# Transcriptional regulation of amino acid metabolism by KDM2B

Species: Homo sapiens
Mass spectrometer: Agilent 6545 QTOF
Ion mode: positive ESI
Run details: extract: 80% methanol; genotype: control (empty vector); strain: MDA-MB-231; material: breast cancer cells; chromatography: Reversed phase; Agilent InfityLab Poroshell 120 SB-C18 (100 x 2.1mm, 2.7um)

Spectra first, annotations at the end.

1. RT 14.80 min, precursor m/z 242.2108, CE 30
++++ (> 50 %): [242.212 [C14H28NO2+ precursor]]
+++ (20–50 %): [95.086 [C7H11+], 109.101 [C8H13+], 210.186 [C13H24NO+ loss of CH4O]]
++ (5–20 %): [67.055 [C5H7+], 69.071 [C5H9+], 71.050 [C4H7O+], 73.040, 81.071 [C6H9+], 83.086 [C6H11+], 93.071 [C7H9+], 97.102 [C7H13+], 99.081 [C6H11O+], 119.085 [C9H11+], 123.117 [C9H15+], 133.101 [C10H13+], 175.149 [C13H19+ loss of CH9NO2], 225.186 [C14H25O2+ loss of NH3]]
2. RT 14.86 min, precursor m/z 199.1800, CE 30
++++ (> 50 %): [74.097 [C4H12N+], 199.181 [C11H23N2O+ precursor]]
+++ (20–50 %): [69.071 [C5H9+], 73.040 [C2H5N2O+], 83.086 [C6H11+], 100.076 [C5H10NO+ loss of C6H13N], 106.964, 152.970]
++ (5–20 %): [55.055 [C4H7+], 57.070 [C4H9+], 72.045 [C3H6NO+], 81.071 [C6H9+], 97.102 [C7H13+], 111.118 [C8H15+ loss of C3H8N2O], 121.101 [C9H13+ loss of C2H10N2O], 134.958, 156.175 [C10H22N+ loss of HNCO], 163.148]
3. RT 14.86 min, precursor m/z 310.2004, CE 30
++++ (> 50 %): [57.071 [C4H9+], 97.065 [C6H9O+], 115.040 [C5H7O3+], 209.117 [C12H17O3+], 237.114 [C13H17O4+ loss of C4H11N], 264.874, 265.179]
+++ (20–50 %): [69.071 [C5H9+], 83.086 [C6H11+], 85.029 [C4H5O2+], 95.086 [C7H11+], 109.101 [C8H13+], 121.101 [C9H13+], 123.118 [C9H15+], 221.117 [C13H17O3+ loss of C4H11NO], 236.879, 247.171, 282.884]
4. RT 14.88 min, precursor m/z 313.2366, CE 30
++++ (> 50 %): [91.055 [C7H7+], 295.228 [C18H31O3+ loss of H2O], 299.060]
+++ (20–50 %): [57.071 [C4H9+], 81.071 [C6H9+], 83.086 [C6H11+], 95.086 [C7H11+], 109.101 [C8H13+], 121.101 [C9H13+], 135.118 [C10H15+], 149.023, 277.216]
++ (5–20 %): [85.102 [C6H13+], 107.086 [C8H11+], 113.097 [C7H13O+], 231.211 [C17H27+ loss of CH6O4], 267.234 [C17H31O2+ loss of CH2O2], 279.233]
5. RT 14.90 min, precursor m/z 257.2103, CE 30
++++ (> 50 %): [81.071 [C6H9+], 95.086 [C7H11+], 97.102 [C7H13+], 109.101 [C8H13+], 113.097 [C7H13O+], 123.117 [C9H15+], 226.180]
+++ (20–50 %): [57.071 [C4H9+], 69.071 [C5H9+], 83.086 [C6H11+], 85.102 [C6H13+], 163.148 [C12H19+ loss of C3H10O3], 179.179, 189.164 [C14H21+ loss of CH8O3]]
++ (5–20 %): [67.055 [C5H7+], 71.086 [C5H11+], 107.086 [C8H11+], 137.133 [C10H17+]]
6. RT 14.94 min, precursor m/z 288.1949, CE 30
++++ (> 50 %): [119.085 [C9H11+]]
+++ (20–50 %): [135.080 [C9H11O+]]
++ (5–20 %): [57.071 [C4H9+], 69.071 [C5H9+], 71.086 [C5H11+], 81.071 [C6H9+], 95.086 [C7H11+], 97.102 [C7H13+], 107.050 [C7H7O+], 109.101 [C8H13+], 111.118 [C8H15+], 113.060 [C6H9O2+], 121.101 [C9H13+], 133.101 [C10H13+], 175.015, 241.218, 253.107, 271.167]
7. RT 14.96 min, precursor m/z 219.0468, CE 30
++++ (> 50 %): [141.001 [C6H5O2S+ from *S(=O)(=O)c1ccccc1], 219.048 [C12H11O2S+ precursor]]
+++ (20–50 %): [53.039 [C4H5+]]
++ (5–20 %): [57.071, 95.049 [C6H7O+], 105.045, 137.107]
+ (≤ 5 %): [59.050, 71.086, 81.035 [C5H5O+], 107.086, 121.102, 135.080, 142.003, 159.118, 163.111, 177.127, 201.128]
8. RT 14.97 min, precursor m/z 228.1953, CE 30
++++ (> 50 %): [83.086 [C6H11+], 95.086 [C7H11+], 109.101 [C8H13+], 175.149 [C13H19+ loss of 2 H2O + NH3]]
+++ (20–50 %): [69.071 [C5H9+], 81.071 [C6H9+], 97.102 [C7H13+], 133.101 [C10H13+ loss of C3H13NO2], 193.159 [C13H21O+ loss of H2O + NH3]]
++ (5–20 %): [55.055 [C4H7+], 67.055 [C5H7+], 107.086 [C8H11+], 111.081 [C7H11O+], 119.085 [C9H11+], 121.101 [C9H13+], 123.116 [C9H15+], 147.118 [C11H15+ loss of C2H11NO2], 151.149 [C11H19+ loss of C2H7NO2]]
9. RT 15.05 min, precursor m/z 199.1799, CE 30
++++ (> 50 %): [74.097 [C4H12N+], 199.181 [C11H23N2O+ precursor]]
+++ (20–50 %): [69.071 [C5H9+], 73.040 [C2H5N2O+], 83.086 [C6H11+], 100.076 [C5H10NO+ loss of C6H13N], 106.964]
++ (5–20 %): [57.071 [C4H9+], 72.045 [C3H6NO+], 81.071 [C6H9+], 95.086 [C7H11+], 97.102 [C7H13+], 111.118 [C8H15+ loss of C3H8N2O], 123.080, 134.958, 143.085, 152.970, 163.148]
10. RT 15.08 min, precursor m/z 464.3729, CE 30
++++ (> 50 %): [71.086 [C5H11+], 85.102 [C6H13+], 149.025]
+++ (20–50 %): [57.071 [C4H9+], 71.984, 74.097, 83.086 [C6H11+], 115.006, 187.807, 303.094, 334.859]
11. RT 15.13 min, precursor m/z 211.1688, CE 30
++++ (> 50 %): [83.086 [C6H11+], 85.029 [C4H5O2+], 95.086 [C7H11+], 109.101 [C8H13+], 211.169 [C13H23O2+ precursor]]
+++ (20–50 %): [55.055 [C4H7+], 58.066, 69.071 [C5H9+], 71.086 [C5H11+], 81.071 [C6H9+], 97.102 [C7H13+], 111.081 [C7H11O+], 113.097 [C7H13O+ loss of C6H10O], 123.117 [C9H15+ loss of C4H8O2], 127.113 [C8H15O+ loss of C5H8O], 151.149 [C11H19+ loss of C2H4O2], 168.175, 193.160 [C13H21O+ loss of H2O]]
12. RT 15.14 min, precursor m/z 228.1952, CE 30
++++ (> 50 %): [83.086 [C6H11+], 95.086 [C7H11+], 109.101 [C8H13+], 175.149 [C13H19+ loss of 2 H2O + NH3]]
+++ (20–50 %): [69.071 [C5H9+], 81.071 [C6H9+], 97.102 [C7H13+], 133.101 [C10H13+ loss of C3H13NO2], 193.159 [C13H21O+ loss of H2O + NH3]]
++ (5–20 %): [55.055 [C4H7+], 67.055 [C5H7+], 107.086 [C8H11+], 111.081 [C7H11O+], 119.086 [C9H11+], 121.101 [C9H13+], 123.117 [C9H15+], 135.117 [C10H15+ loss of C3H11NO2], 151.149 [C11H19+ loss of C2H7NO2]]
13. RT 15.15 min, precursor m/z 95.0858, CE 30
++++ (> 50 %): [67.055 [C5H7+ loss of C2H4], 95.086 [C7H11+ precursor]]
++ (5–20 %): [52.940, 55.055 [C4H7+ loss of C3H4], 93.071]
14. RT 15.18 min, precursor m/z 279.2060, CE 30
++++ (> 50 %): [219.175 [C15H23O+ loss of CH4N2O]]
+++ (20–50 %): [149.023]
++ (5–20 %): [57.071 [C4H9+], 73.040 [C2H5N2O+], 95.086 [C7H11+], 109.101 [C8H13+], 163.111, 220.180, 223.076, 236.879]
+ (≤ 5 %): [81.071 [C6H9+], 97.065, 121.101, 135.116, 208.882, 226.894, 232.925, 263.162]
15. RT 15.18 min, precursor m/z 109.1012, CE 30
++++ (> 50 %): [67.055 [C5H7+ loss of C3H6], 109.101 [C8H13+ precursor]]
++ (5–20 %): [79.055 [C6H7+ loss of C2H6], 81.071 [C6H9+ loss of C2H4], 84.031, 97.963]
16. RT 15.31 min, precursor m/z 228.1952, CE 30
++++ (> 50 %): [83.086 [C6H11+], 95.086 [C7H11+], 109.101 [C8H13+], 175.149 [C13H19+ loss of 2 H2O + NH3]]
+++ (20–50 %): [67.055 [C5H7+], 69.071 [C5H9+], 81.071 [C6H9+], 97.102 [C7H13+], 133.101 [C10H13+ loss of C3H13NO2], 193.159 [C13H21O+ loss of H2O + NH3]]
++ (5–20 %): [55.055 [C4H7+], 93.071 [C7H9+], 111.081 [C7H11O+], 119.086 [C9H11+], 123.118 [C9H15+], 137.096, 147.117 [C11H15+ loss of C2H11NO2], 151.149 [C11H19+ loss of C2H7NO2]]
17. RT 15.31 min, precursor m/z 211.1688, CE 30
++++ (> 50 %): [95.086 [C7H11+], 109.101 [C8H13+]]
+++ (20–50 %): [57.071 [C4H9+], 58.066, 69.071 [C5H9+], 81.071 [C6H9+], 83.086 [C6H11+], 97.102 [C7H13+], 99.044 [C5H7O2+], 107.086 [C8H11+], 113.097 [C7H13O+ loss of C6H10O], 123.080 [C8H11O+ loss of C5H12O], 135.118 [C10H15+ loss of C3H8O2], 137.096 [C9H13O+ loss of C4H10O], 151.149 [C11H19+ loss of C2H4O2], 168.175, 175.149 [C13H19+ loss of 2 H2O]]
++ (5–20 %): [67.055 [C5H7+]]
18. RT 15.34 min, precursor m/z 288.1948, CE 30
++++ (> 50 %): [119.086 [C9H11+]]
+++ (20–50 %): [69.071 [C5H9+], 107.050 [C7H7O+], 109.101 [C8H13+], 135.080 [C9H11O+]]
++ (5–20 %): [57.071 [C4H9+], 81.071 [C6H9+], 83.086 [C6H11+], 93.071 [C7H9+], 95.086 [C7H11+], 111.118 [C8H15+], 113.060 [C6H9O2+], 121.101 [C9H13+], 123.117 [C9H15+], 159.021, 215.085, 227.144 [C16H19O+ loss of C2H7NO], 269.188]
19. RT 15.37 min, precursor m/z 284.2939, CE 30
++++ (> 50 %): [58.066]
++ (5–20 %): [69.071 [C5H9+], 83.086 [C6H11+], 95.086 [C7H11+], 109.101 [C8H13+], 235.132, 284.296 [C18H38NO+ precursor]]
+ (≤ 5 %): [57.071 [C4H9+], 67.055, 71.086, 73.041, 81.071 [C6H9+], 97.102, 107.086, 121.101 [C9H13+], 123.118, 135.118, 137.133]
20. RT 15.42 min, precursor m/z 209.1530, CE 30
++++ (> 50 %): [95.086 [C7H11+], 209.154 [C13H21O2+ precursor]]
+++ (20–50 %): [81.071 [C6H9+], 107.086 [C8H11+], 173.132 [C13H17+ loss of 2 H2O], 191.143 [C13H19O+ loss of H2O]]
++ (5–20 %): [57.071 [C4H9+], 67.055 [C5H7+], 69.071 [C5H9+], 83.086 [C6H11+], 84.960, 93.071 [C7H9+], 109.101 [C8H13+], 111.081 [C7H11O+ loss of C6H10O], 121.101 [C9H13+ loss of C4H8O2], 135.118 [C10H15+ loss of C3H6O2], 149.134 [C11H17+ loss of C2H4O2], 163.148 [C12H19+ loss of CH2O2]]

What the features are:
1 (242.2108): Composition C14H28NO2+; not identified further.
2 (199.1800): C11H23N2O+; most likely C11H22N2O as [M+H]+. No structure assigned.
Structure candidates for C11H22N2O [M+H]+, most likely first: 3-cyclohexyl-1,1-diethylurea, CCN(CC)C(=O)NC1CCCCC1 (10%); not listed (90%)
3 (310.2004): Composition C17H28NO4+; not identified further.
4 (313.2366): Composition C18H33O4+; not identified further.
5 (257.2103): C15H29O3+; most likely C15H28O3 as [M+H]+. No structure assigned.
6 (288.1949): C18H26NO2+; most likely C18H22O2 as [M+NH4]+. No structure assigned.
Structure candidates for C18H22O2 [M+NH4]+, most likely first: Dicumyl peroxide, CC(C)(OOC(C)(C)c1ccccc1)c1ccccc1 (16%); not listed (84%)
7 (219.0468): Diphenylsulfone, O=S(=O)(c1ccccc1)c1ccccc1; C12H10O2S, [M+H]+. No standard was run. Class: Benzene and substituted derivatives.
Structure candidates for C12H10O2S [M+H]+, most likely first: Diphenylsulfone, O=S(=O)(c1ccccc1)c1ccccc1 (92%); not listed (8%)
8 (228.1953): Composition C13H26NO2+; not identified further. Class: Fatty Acyls.
9 (199.1799): C11H23N2O+; most likely C11H22N2O as [M+H]+. No structure assigned.
Structure candidates for C11H22N2O [M+H]+, most likely first: 3-cyclohexyl-1,1-diethylurea, CCN(CC)C(=O)NC1CCCCC1 (10%); not listed (90%)
10 (464.3729): Composition C28H50NO4+; not identified further.
11 (211.1688): Composition C13H23O2+; not identified further.
12 (228.1952): Composition C13H26NO2+; not identified further. Class: Fatty Acyls.
13 (95.0858): Composition C7H11+; not identified further.
14 (279.2060): C16H27N2O2+; most likely C16H26N2O2 as [M+H]+. No structure assigned. Class: Benzene and substituted derivatives.
Structure candidates for C16H26N2O2 [M+H]+, most likely first: (3,5-ditert-butyl-4-hydroxyphenyl)methylurea, CC(C)(C)c1cc(CNC(N)=O)cc(C(C)(C)C)c1O (26%); CN(Cc1cc(C(C)(C)C)c(O)c(C(C)(C)C)c1)N=O (in silico) (12%); not listed (62%)
15 (109.1012): Composition C8H13+; not identified further.
16 (228.1952): Composition C13H26NO2+; not identified further. Class: Fatty Acyls.
17 (211.1688): Composition C13H23O2+; not identified further.
18 (288.1948): C18H26NO2+; most likely C18H22O2 as [M+NH4]+. No structure assigned.
Structure candidates for C18H22O2 [M+NH4]+, most likely first: Dicumyl peroxide, CC(C)(OOC(C)(C)c1ccccc1)c1ccccc1 (16%); not listed (84%)
19 (284.2939): Composition C18H38NO+; not identified further. Another ion of the same compound would help confirm this.
20 (209.1530): Composition C13H21O2+; not identified further.
